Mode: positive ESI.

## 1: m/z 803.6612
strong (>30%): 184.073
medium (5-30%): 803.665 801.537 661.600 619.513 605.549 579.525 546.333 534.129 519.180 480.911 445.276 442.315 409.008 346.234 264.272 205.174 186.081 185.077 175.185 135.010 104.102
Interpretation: The ion is C45H92N2O7P+. Likely class: Glycerophospholipids. Estimated probability 0.97. RT = 454 s.
Peaks:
  m/z 619.513 C34H72N2O5P+ loss of C11H20O2
  m/z 803.665 precursor

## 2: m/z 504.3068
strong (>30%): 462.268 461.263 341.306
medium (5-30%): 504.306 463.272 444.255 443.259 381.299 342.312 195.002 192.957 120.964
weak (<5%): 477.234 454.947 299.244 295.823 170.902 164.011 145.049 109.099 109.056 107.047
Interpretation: The ion is C23H48NNaO7P+. Likely class: Glycerophospholipids. Estimated probability 1.00. RT = 440 s.
Peaks:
  m/z 107.047 C5H8NaO+
  m/z 145.049 C6H9O4+
  m/z 195.002 C3H9NaO6P+
  m/z 341.306 C21H41O3+ loss of C2H7NNaO4P
  m/z 461.263 C21H43NaO7P+ loss of C2H5N
  m/z 504.306 precursor

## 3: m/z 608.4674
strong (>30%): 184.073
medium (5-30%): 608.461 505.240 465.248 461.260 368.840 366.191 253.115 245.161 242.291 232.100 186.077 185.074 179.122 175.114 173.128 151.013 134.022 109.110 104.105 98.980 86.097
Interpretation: Level 3: LPC 24:0 | C32H66NO7P | [M+H]+. RT = 482 s.
Peaks:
  m/z 86.097 C5H12N+
  m/z 104.105 C5H14NO+
  m/z 608.461 precursor

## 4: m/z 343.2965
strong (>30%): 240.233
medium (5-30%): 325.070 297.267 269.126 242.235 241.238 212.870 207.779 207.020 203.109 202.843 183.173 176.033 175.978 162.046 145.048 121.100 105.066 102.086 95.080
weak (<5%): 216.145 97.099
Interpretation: The ion is C19H39N2O3+. Estimated probability 0.97. RT = 327 s.
Peaks:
  m/z 105.066 C3H9N2O2+
  m/z 121.100 C9H13+
  m/z 183.173 C12H23O+ loss of C7H16N2O2
  m/z 240.233 C15H30NO+ loss of C4H9NO2

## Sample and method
Study organism: Homo sapiens
Mass spectrometer: maXis
Preparation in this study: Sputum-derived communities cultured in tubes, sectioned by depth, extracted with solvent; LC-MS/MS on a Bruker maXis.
Material: sputum culture section
Treatment: tobramycin
Title: 3D WinCF Tubes
Tags: cystic fibrosis
Accession: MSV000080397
